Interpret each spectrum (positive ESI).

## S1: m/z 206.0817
58.065|9 (C3H8N+)
67.055|11 (C5H7+)
76.076|11
79.054|9 (C6H7+)
81.034|10 (C5H5O+)
91.055|10 (C7H7+)
94.066|12 (C6H8N+)
106.066|8 (C7H8N+)
108.045|13 (C6H6NO+ (loss of C5H6O2))
110.060|8 (C6H8NO+ (loss of C5H4O2))
118.066|15 (C8H8N+ (loss of C3H4O3))
120.081|29 (C8H10N+ (loss of C3H2O3))
121.065|12 (C8H9O+ (loss of C3H3NO2))
122.060|10 (C7H8NO+ (loss of C4H4O2))
130.066|10 (C9H8N+ (loss of C2H4O3))
132.045|9 (C8H6NO+ (loss of C3H6O2))
132.081|28 (C9H10N+ (loss of C2H2O3))
134.097|12 (C9H12N+ (loss of C2O3))
136.076|20 (C8H10NO+ (loss of C3H2O2))
146.061|36 (C9H8NO+ (loss of C2H4O2))
146.097|11
146.105|8
147.064|12
150.055|13 (C8H8NO2+ (loss of C3H4O))
150.092|11 (C9H12NO+ (loss of C2O2))
160.076|100 (C10H10NO+ (loss of CH2O2))
160.113|16
162.092|67 (C10H12NO+ (loss of CO2))
162.128|14
164.071|55 (C9H10NO2+ (loss of C2H2O))
164.108|12
178.087|32 (C10H12NO2+ (loss of CO))
178.123|22
188.071|28 (C11H10NO2+ (loss of H2O))
188.108|11
206.082|61 (precursor)
Assignment: Ion C11H12NO3+, likely [M+H]+ of C11H11NO3; structure open. (p = 0.82). Collision energy 50.

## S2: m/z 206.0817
55.018|8 (C3H3O+)
69.034|11 (C4H5O+)
76.076|12
79.055|8 (C6H7+)
81.034|9 (C5H5O+)
91.054|9 (C7H7+)
94.065|9 (C6H8N+)
95.049|10 (C6H7O+)
105.070|14 (C8H9+)
106.066|9 (C7H8N+)
108.045|17 (C6H6NO+ (loss of C5H6O2))
110.060|11 (C6H8NO+ (loss of C5H4O2))
117.070|8 (C9H9+ (loss of C2H3NO3))
118.066|14 (C8H8N+ (loss of C3H4O3))
120.081|33 (C8H10N+ (loss of C3H2O3))
121.084|21
122.060|12 (C7H8NO+ (loss of C4H4O2))
132.045|12 (C8H6NO+ (loss of C3H6O2))
132.081|50 (C9H10N+ (loss of C2H2O3))
134.061|8 (C8H8NO+ (loss of C3H4O2))
136.076|25 (C8H10NO+ (loss of C3H2O2))
146.024|12
146.061|36 (C9H8NO+ (loss of C2H4O2))
146.097|11
147.063|17
150.092|17 (C9H12NO+ (loss of C2O2))
160.076|100 (C10H10NO+ (loss of CH2O2))
160.113|22
162.092|45 (C10H12NO+ (loss of CO2))
164.071|21 (C9H10NO2+ (loss of C2H2O))
164.108|12
178.087|45 (C10H12NO2+ (loss of CO))
178.123|16
188.071|27 (C11H10NO2+ (loss of H2O))
188.108|18
206.082|75 (precursor)
Assignment: Ion formula C11H12NO3+; adduct and structure open. (p = 1.00). Collision energy 50.

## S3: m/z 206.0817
67.055|16 (C5H7+)
76.076|14
79.055|17 (C6H7+)
81.070|12 (C6H9+)
91.055|16 (C7H7+)
94.066|13 (C6H8N+)
105.070|16 (C8H9+)
106.074|13
107.049|15 (C7H7O+ (loss of C4H5NO2))
107.086|13 (C8H11+ (loss of C3HNO3))
108.045|14 (C6H6NO+ (loss of C5H6O2))
108.081|16 (C7H10N+ (loss of C4H2O3))
110.061|13 (C6H8NO+ (loss of C5H4O2))
118.065|25 (C8H8N+ (loss of C3H4O3))
120.081|45 (C8H10N+ (loss of C3H2O3))
121.065|27 (C8H9O+ (loss of C3H3NO2))
122.060|22 (C7H8NO+ (loss of C4H4O2))
132.081|46 (C9H10N+ (loss of C2H2O3))
136.076|34 (C8H10NO+ (loss of C3H2O2))
144.081|12 (C10H10N+ (loss of CH2O3))
146.061|42 (C9H8NO+ (loss of C2H4O2))
146.097|16
146.105|13
147.064|16
150.092|15 (C9H12NO+ (loss of C2O2))
160.076|63 (C10H10NO+ (loss of CH2O2))
160.113|36
162.092|100 (C10H12NO+ (loss of CO2))
162.128|45
164.071|26 (C9H10NO2+ (loss of C2H2O))
164.108|16
178.087|64 (C10H12NO2+ (loss of CO))
178.122|26
188.071|50 (C11H10NO2+ (loss of H2O))
188.108|23
206.082|93 (precursor)
Assignment: Ion formula C11H12NO3+; adduct and structure open. (p = 1.00). Collision energy 50.

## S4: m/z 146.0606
41.039|5 (C3H5+)
42.034|22 (C2H4N+)
43.018|6 (C2H3O+)
44.050|27
45.034|6
46.065|9
55.054|49
56.050|12
57.034|32 (C3H5O+ (loss of C6H3N))
59.049|12
68.050|7
82.065|9
83.049|6
84.081|13
86.060|8
91.054|100 (C7H7+ (loss of C2HNO))
100.112|4
117.058|22 (C8H7N+•)
118.065|92 (C8H8N+ (loss of CO))
128.050|5 (C9H6N+ (loss of H2O))
146.061|13 (precursor)
Assignment: Ion formula C9H8NO+; adduct and structure open. (p = 1.00). Collision energy 80.

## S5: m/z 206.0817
55.018|9 (C3H3O+)
55.055|9 (C4H7+)
67.054|7 (C5H7+)
69.034|7 (C4H5O+)
76.076|9
79.055|7 (C6H7+)
81.034|9 (C5H5O+)
82.065|7 (C5H8N+)
93.070|9 (C7H9+)
105.070|12 (C8H9+)
108.045|16 (C6H6NO+ (loss of C5H6O2))
110.060|8 (C6H8NO+ (loss of C5H4O2))
118.066|8 (C8H8N+ (loss of C3H4O3))
120.081|27 (C8H10N+ (loss of C3H2O3))
122.060|10 (C7H8NO+ (loss of C4H4O2))
132.081|28 (C9H10N+ (loss of C2H2O3))
132.089|8
133.065|9 (C9H9O+ (loss of C2H3NO2))
134.060|12 (C8H8NO+ (loss of C3H4O2))
134.097|11 (C9H12N+ (loss of C2O3))
136.076|19 (C8H10NO+ (loss of C3H2O2))
146.060|35 (C9H8NO+ (loss of C2H4O2))
146.097|15
150.092|15 (C9H12NO+ (loss of C2O2))
150.111|7
160.076|100 (C10H10NO+ (loss of CH2O2))
160.113|15
162.092|40 (C10H12NO+ (loss of CO2))
163.063|7
164.071|52 (C9H10NO2+ (loss of C2H2O))
164.108|7
178.087|30 (C10H12NO2+ (loss of CO))
178.123|10
188.071|23 (C11H10NO2+ (loss of H2O))
188.108|19
206.082|56 (precursor)
Assignment: Ion C11H12NO3+, likely [M+H]+ of C11H11NO3; structure open. (p = 0.82). Collision energy 50.

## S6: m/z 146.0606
41.039|12 (C3H5+)
42.034|49 (C2H4N+)
43.018|15 (C2H3O+)
44.050|56
45.034|12
46.065|19
55.018|6 (C3H3O+ (loss of C6H5N))
55.054|94
56.050|27
57.034|71 (C3H5O+ (loss of C6H3N))
58.029|4 (C2H4NO+ (loss of C7H4))
58.065|8
59.049|27
68.050|18
69.034|7 (C4H5O+ (loss of C5H3N))
69.070|4
70.065|6
72.045|5
81.034|6 (C5H5O+ (loss of C4H3N))
82.065|17
83.049|11
84.081|27
86.060|14
91.054|100 (C7H7+ (loss of C2HNO))
100.076|9
100.112|8
101.060|8
117.058|25 (C8H7N+•)
118.065|94 (C8H8N+ (loss of CO))
128.050|11 (C9H6N+ (loss of H2O))
146.061|23 (precursor)
Assignment: Ion formula C9H8NO+; adduct and structure open. (p = 1.00). Collision energy 80.

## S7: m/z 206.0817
55.018|13 (C3H3O+)
55.054|14 (C4H7+)
76.076|14
81.034|14 (C5H5O+)
94.065|16 (C6H8N+)
105.070|18 (C8H9+)
107.061|13
108.081|14 (C7H10N+ (loss of C4H2O3))
118.066|18 (C8H8N+ (loss of C3H4O3))
119.069|18
119.086|14 (C9H11+ (loss of C2HNO3))
120.081|39 (C8H10N+ (loss of C3H2O3))
132.081|60 (C9H10N+ (loss of C2H2O3))
133.084|12
133.090|15 (C9H11N+•)
134.061|19 (C8H8NO+ (loss of C3H4O2))
134.097|18 (C9H12N+ (loss of C2O3))
136.076|24 (C8H10NO+ (loss of C3H2O2))
145.085|18
146.061|60 (C9H8NO+ (loss of C2H4O2))
146.097|46
146.104|14
147.064|92
150.092|16 (C9H12NO+ (loss of C2O2))
160.076|69 (C10H10NO+ (loss of CH2O2))
160.112|40
162.092|100 (C10H12NO+ (loss of CO2))
164.071|32 (C9H10NO2+ (loss of C2H2O))
164.107|15
176.144|22
178.087|38 (C10H12NO2+ (loss of CO))
178.123|37
188.071|36 (C11H10NO2+ (loss of H2O))
188.108|25
189.075|14
206.082|83 (precursor)
Assignment: Ion formula C11H12NO3+; adduct and structure open. (p = 1.00). Collision energy 50.

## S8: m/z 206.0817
55.054|7 (C4H7+)
69.034|8 (C4H5O+)
76.076|11
80.050|8 (C5H6N+)
91.055|10 (C7H7+)
105.070|13 (C8H9+)
107.050|7 (C7H7O+ (loss of C4H5NO2))
108.045|15 (C6H6NO+ (loss of C5H6O2))
108.081|8 (C7H10N+ (loss of C4H2O3))
110.061|8 (C6H8NO+ (loss of C5H4O2))
118.065|15 (C8H8N+ (loss of C3H4O3))
120.081|22 (C8H10N+ (loss of C3H2O3))
121.084|16
122.061|13 (C7H8NO+ (loss of C4H4O2))
132.045|11 (C8H6NO+ (loss of C3H6O2))
132.081|46 (C9H10N+ (loss of C2H2O3))
133.065|8 (C9H9O+ (loss of C2H3NO2))
134.061|10 (C8H8NO+ (loss of C3H4O2))
134.097|9 (C9H12N+ (loss of C2O3))
136.076|26 (C8H10NO+ (loss of C3H2O2))
146.024|14
146.061|29 (C9H8NO+ (loss of C2H4O2))
146.097|12
147.064|11
150.055|8 (C8H8NO2+ (loss of C3H4O))
150.092|14 (C9H12NO+ (loss of C2O2))
160.076|100 (C10H10NO+ (loss of CH2O2))
160.113|12
162.092|36 (C10H12NO+ (loss of CO2))
164.071|21 (C9H10NO2+ (loss of C2H2O))
164.107|7
178.087|42 (C10H12NO2+ (loss of CO))
178.123|13
188.071|25 (C11H10NO2+ (loss of H2O))
188.108|16
206.082|64 (precursor)
Assignment: Ion formula C11H12NO3+; adduct and structure open. (p = 1.00). Collision energy 50.

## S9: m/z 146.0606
41.039|8 (C3H5+)
42.034|36 (C2H4N+)
43.018|12 (C2H3O+)
44.050|44
45.034|9
46.065|13
55.018|6 (C3H3O+ (loss of C6H5N))
55.054|73
56.050|22
57.034|55 (C3H5O+ (loss of C6H3N))
58.065|10
59.049|20
68.050|13
69.034|6 (C4H5O+ (loss of C5H3N))
70.065|4
82.065|12
83.049|7
84.081|21
86.060|11
91.054|100 (C7H7+ (loss of C2HNO))
100.076|6
100.112|5
101.060|5
117.058|23 (C8H7N+•)
118.065|90 (C8H8N+ (loss of CO))
128.050|6 (C9H6N+ (loss of H2O))
146.061|20 (precursor)
Assignment: Ion formula C9H8NO+; adduct and structure open. (p = 1.00). Collision energy 80.

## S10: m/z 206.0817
58.065|9 (C3H8N+)
69.034|9 (C4H5O+)
76.076|9
81.034|9 (C5H5O+)
91.055|9 (C7H7+)
93.070|8 (C7H9+)
94.066|9 (C6H8N+)
105.070|9 (C8H9+)
108.045|15 (C6H6NO+ (loss of C5H6O2))
110.060|16 (C6H8NO+ (loss of C5H4O2))
118.066|12 (C8H8N+ (loss of C3H4O3))
120.081|23 (C8H10N+ (loss of C3H2O3))
121.065|10 (C8H9O+ (loss of C3H3NO2))
121.084|19
122.061|13 (C7H8NO+ (loss of C4H4O2))
130.066|10 (C9H8N+ (loss of C2H4O3))
132.045|14 (C8H6NO+ (loss of C3H6O2))
132.081|47 (C9H10N+ (loss of C2H2O3))
133.065|9 (C9H9O+ (loss of C2H3NO2))
134.097|11 (C9H12N+ (loss of C2O3))
136.076|27 (C8H10NO+ (loss of C3H2O2))
146.024|10
146.061|27 (C9H8NO+ (loss of C2H4O2))
146.097|14
147.063|17
150.092|16 (C9H12NO+ (loss of C2O2))
160.076|100 (C10H10NO+ (loss of CH2O2))
160.113|16
162.092|41 (C10H12NO+ (loss of CO2))
164.071|34 (C9H10NO2+ (loss of C2H2O))
164.108|11
178.087|40 (C10H12NO2+ (loss of CO))
178.124|17
188.071|28 (C11H10NO2+ (loss of H2O))
188.108|11
206.082|69 (precursor)
Assignment: Ion formula C11H12NO3+; adduct and structure open. (p = 1.00). Collision energy 50.

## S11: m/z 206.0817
55.054|7 (C4H7+)
58.065|7 (C3H8N+)
67.055|9 (C5H7+)
69.034|8 (C4H5O+)
79.054|11 (C6H7+)
81.034|8 (C5H5O+)
91.054|9 (C7H7+)
94.065|8 (C6H8N+)
105.070|11 (C8H9+)
107.086|6 (C8H11+ (loss of C3HNO3))
108.044|18 (C6H6NO+ (loss of C5H6O2))
110.060|12 (C6H8NO+ (loss of C5H4O2))
118.066|14 (C8H8N+ (loss of C3H4O3))
120.081|28 (C8H10N+ (loss of C3H2O3))
121.065|7 (C8H9O+ (loss of C3H3NO2))
122.060|10 (C7H8NO+ (loss of C4H4O2))
132.081|31 (C9H10N+ (loss of C2H2O3))
134.061|10 (C8H8NO+ (loss of C3H4O2))
134.097|13 (C9H12N+ (loss of C2O3))
135.100|6
136.040|6 (C7H6NO2+ (loss of C4H6O))
136.076|17 (C8H10NO+ (loss of C3H2O2))
146.061|36 (C9H8NO+ (loss of C2H4O2))
146.097|11
150.092|16 (C9H12NO+ (loss of C2O2))
150.111|8
160.076|100 (C10H10NO+ (loss of CH2O2))
160.113|19
162.092|46 (C10H12NO+ (loss of CO2))
164.071|46 (C9H10NO2+ (loss of C2H2O))
164.108|7
178.087|33 (C10H12NO2+ (loss of CO))
178.123|17
188.071|23 (C11H10NO2+ (loss of H2O))
188.107|17
206.082|60 (precursor)
Assignment: Ion C11H12NO3+, likely [M+H]+ of C11H11NO3; structure open. (p = 0.82). Collision energy 50.

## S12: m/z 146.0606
41.039|5 (C3H5+)
42.034|21 (C2H4N+)
43.018|6 (C2H3O+)
44.050|24
45.034|6
46.065|7
55.054|40
56.050|12
57.034|29 (C3H5O+ (loss of C6H3N))
58.065|5
59.049|11
68.050|6
82.065|8
83.049|4
84.081|9
86.060|7
91.054|100 (C7H7+ (loss of C2HNO))
117.058|21 (C8H7N+•)
118.065|94 (C8H8N+ (loss of CO))
146.061|9 (precursor)
Assignment: Ion formula C9H8NO+; adduct and structure open. (p = 1.00). Collision energy 80.

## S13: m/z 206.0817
55.018|13 (C3H3O+)
67.055|16 (C5H7+)
76.076|21
91.054|14 (C7H7+)
94.065|13 (C6H8N+)
95.061|12
105.070|23 (C8H9+)
106.065|12 (C7H8N+)
107.061|19
108.081|19 (C7H10N+ (loss of C4H2O3))
118.066|21 (C8H8N+ (loss of C3H4O3))
120.081|56 (C8H10N+ (loss of C3H2O3))
121.065|14 (C8H9O+ (loss of C3H3NO2))
122.061|18 (C7H8NO+ (loss of C4H4O2))
132.081|68 (C9H10N+ (loss of C2H2O3))
133.089|19 (C9H11N+•)
134.097|20 (C9H12N+ (loss of C2O3))
136.076|29 (C8H10NO+ (loss of C3H2O2))
146.061|58 (C9H8NO+ (loss of C2H4O2))
146.097|62
146.105|13
147.063|39
150.056|12 (C8H8NO2+ (loss of C3H4O))
150.092|12 (C9H12NO+ (loss of C2O2))
160.076|73 (C10H10NO+ (loss of CH2O2))
160.112|40
162.092|100 (C10H12NO+ (loss of CO2))
164.072|30 (C9H10NO2+ (loss of C2H2O))
164.108|24
176.144|25
178.087|44 (C10H12NO2+ (loss of CO))
178.124|31
188.072|32 (C11H10NO2+ (loss of H2O))
188.108|23
189.075|16
206.082|94 (precursor)
Assignment: Ion C11H12NO3+, likely [M+H]+ of C11H11NO3; structure open. (p = 0.84). Collision energy 50.

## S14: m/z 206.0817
58.065|6 (C3H8N+)
67.054|9 (C5H7+)
69.034|8 (C4H5O+)
76.076|7
91.055|10 (C7H7+)
94.065|8 (C6H8N+)
105.070|9 (C8H9+)
108.045|15 (C6H6NO+ (loss of C5H6O2))
110.061|11 (C6H8NO+ (loss of C5H4O2))
117.058|7
118.066|12 (C8H8N+ (loss of C3H4O3))
120.081|21 (C8H10N+ (loss of C3H2O3))
121.065|6 (C8H9O+ (loss of C3H3NO2))
121.085|10
122.060|9 (C7H8NO+ (loss of C4H4O2))
132.045|8 (C8H6NO+ (loss of C3H6O2))
132.081|29 (C9H10N+ (loss of C2H2O3))
134.060|6 (C8H8NO+ (loss of C3H4O2))
134.097|13 (C9H12N+ (loss of C2O3))
136.076|18 (C8H10NO+ (loss of C3H2O2))
146.061|23 (C9H8NO+ (loss of C2H4O2))
146.097|13
147.064|9
150.092|10 (C9H12NO+ (loss of C2O2))
150.111|7
160.076|100 (C10H10NO+ (loss of CH2O2))
160.112|16
162.092|36 (C10H12NO+ (loss of CO2))
164.071|39 (C9H10NO2+ (loss of C2H2O))
164.107|6
178.087|31 (C10H12NO2+ (loss of CO))
178.123|9
188.071|24 (C11H10NO2+ (loss of H2O))
188.108|14
191.058|6
206.082|59 (precursor)
Assignment: Ion formula C11H12NO3+; adduct and structure open. (p = 1.00). Collision energy 50.

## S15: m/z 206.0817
67.055|12 (C5H7+)
70.065|11 (C4H8N+)
91.055|14 (C7H7+)
93.070|14 (C7H9+)
105.070|22 (C8H9+)
107.086|14 (C8H11+ (loss of C3HNO3))
108.081|13 (C7H10N+ (loss of C4H2O3))
108.089|11
118.065|26 (C8H8N+ (loss of C3H4O3))
119.074|14 (C8H9N+•)
120.081|46 (C8H10N+ (loss of C3H2O3))
121.065|21 (C8H9O+ (loss of C3H3NO2))
122.060|11 (C7H8NO+ (loss of C4H4O2))
122.097|15 (C8H12N+ (loss of C3O3))
132.045|13 (C8H6NO+ (loss of C3H6O2))
132.081|40 (C9H10N+ (loss of C2H2O3))
134.060|12 (C8H8NO+ (loss of C3H4O2))
134.097|12 (C9H12N+ (loss of C2O3))
136.076|17 (C8H10NO+ (loss of C3H2O2))
146.061|32 (C9H8NO+ (loss of C2H4O2))
146.097|16
146.105|14
147.063|13
150.092|16 (C9H12NO+ (loss of C2O2))
160.076|70 (C10H10NO+ (loss of CH2O2))
160.113|32
162.092|92 (C10H12NO+ (loss of CO2))
162.128|65
163.100|12
164.071|26 (C9H10NO2+ (loss of C2H2O))
164.108|18
178.087|65 (C10H12NO2+ (loss of CO))
178.123|30
188.071|42 (C11H10NO2+ (loss of H2O))
188.108|18
206.082|100 (precursor)
Assignment: Ion C11H12NO3+, likely [M+H]+ of C11H11NO3; structure open. (p = 0.71). Collision energy 50.

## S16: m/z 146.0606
41.039|9 (C3H5+)
42.034|33 (C2H4N+)
43.018|10 (C2H3O+)
44.050|44
45.034|10
46.065|13
55.018|4 (C3H3O+ (loss of C6H5N))
55.054|65
56.050|20
57.034|49 (C3H5O+ (loss of C6H3N))
58.065|8
59.049|16
68.050|10
69.034|6 (C4H5O+ (loss of C5H3N))
69.070|5
70.065|5
81.034|4 (C5H5O+ (loss of C4H3N))
82.065|11
83.049|8
84.081|16
86.060|10
86.097|11
91.055|100 (C7H7+ (loss of C2HNO))
100.076|7
100.112|6
117.058|24 (C8H7N+•)
118.066|92 (C8H8N+ (loss of CO))
128.050|6 (C9H6N+ (loss of H2O))
146.061|17 (precursor)
Assignment: Ion formula C9H8NO+; adduct and structure open. (p = 1.00). Collision energy 80.

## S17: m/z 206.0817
55.018|7 (C3H3O+)
55.054|10 (C4H7+)
76.076|11
91.055|10 (C7H7+)
105.070|8 (C8H9+)
107.050|7 (C7H7O+ (loss of C4H5NO2))
108.045|12 (C6H6NO+ (loss of C5H6O2))
110.060|9 (C6H8NO+ (loss of C5H4O2))
118.066|13 (C8H8N+ (loss of C3H4O3))
120.081|23 (C8H10N+ (loss of C3H2O3))
121.065|8 (C8H9O+ (loss of C3H3NO2))
122.061|10 (C7H8NO+ (loss of C4H4O2))
132.081|34 (C9H10N+ (loss of C2H2O3))
132.089|7
134.061|13 (C8H8NO+ (loss of C3H4O2))
134.097|14 (C9H12N+ (loss of C2O3))
136.076|17 (C8H10NO+ (loss of C3H2O2))
146.061|28 (C9H8NO+ (loss of C2H4O2))
146.097|13
147.069|7
148.076|9 (C9H10NO+ (loss of C2H2O2))
150.056|10 (C8H8NO2+ (loss of C3H4O))
150.092|10 (C9H12NO+ (loss of C2O2))
150.111|6
160.076|100 (C10H10NO+ (loss of CH2O2))
160.113|16
162.092|54 (C10H12NO+ (loss of CO2))
164.071|49 (C9H10NO2+ (loss of C2H2O))
164.108|12
171.044|7 (C11H7O2+ (loss of H2O + NH3))
176.079|7
178.087|26 (C10H12NO2+ (loss of CO))
178.123|15
188.071|26 (C11H10NO2+ (loss of H2O))
188.108|13
206.082|69 (precursor)
Assignment: Ion C11H12NO3+, likely [M+H]+ of C11H11NO3; structure open. (p = 0.82). Collision energy 50.

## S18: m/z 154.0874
41.039|22 (C3H5+)
42.034|17 (C2H4N+)
43.018|27 (C2H3O+)
53.039|11 (C4H5+)
55.018|14 (C3H3O+ (loss of C5H9NO))
55.054|32 (C4H7+ (loss of C4H5NO2))
56.050|21 (C3H6N+ (loss of C5H6O2))
57.034|9 (C3H5O+ (loss of C5H7NO))
65.039|10 (C5H5+ (loss of C3H7NO2))
67.054|22 (C5H7+ (loss of C3H5NO2))
68.050|13 (C4H6N+ (loss of C4H6O2))
69.034|23 (C4H5O+ (loss of C4H7NO))
69.070|12 (C5H9+ (loss of C3H3NO2))
70.065|43 (C4H8N+ (loss of C4H4O2))
80.050|20 (C5H6N+ (loss of C3H6O2))
81.070|9 (C6H9+ (loss of C2H3NO2))
82.065|14 (C5H8N+ (loss of C3H4O2))
84.081|100 (C5H10N+ (loss of C3H2O2))
86.060|12 (C4H8NO+ (loss of C4H4O))
92.050|11 (C6H6N+ (loss of C2H6O2))
93.058|7
94.066|28 (C6H8N+ (loss of C2H4O2))
95.061|75
96.045|11 (C5H6NO+ (loss of C3H6O))
98.060|17 (C5H8NO+ (loss of C3H4O))
98.078|92
108.045|27 (C6H6NO+ (loss of C2H6O))
108.081|26 (C7H10N+ (loss of CH2O2))
110.060|13 (C6H8NO+ (loss of C2H4O))
111.068|8
125.085|26
126.056|19 (C6H8NO2+ (loss of C2H4))
126.092|98 (C7H12NO+ (loss of CO))
136.076|16 (C8H10NO+ (loss of H2O))
139.064|7
154.087|9 (precursor)
Assignment: Ion formula C8H12NO2+; adduct and structure open. (p = 0.92). Collision energy 80.

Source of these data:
Instrument: Thermo Orbitrap Exploris 480
Extract: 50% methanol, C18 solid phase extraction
Clinical group: healthy control
Material: feces
Sample metadata: chromatography: Reversed phase; CORTECS UPLC T3 (50 x 2.1mm, 1.6um); sample source: Fecal sample; condition: Control
Dataset: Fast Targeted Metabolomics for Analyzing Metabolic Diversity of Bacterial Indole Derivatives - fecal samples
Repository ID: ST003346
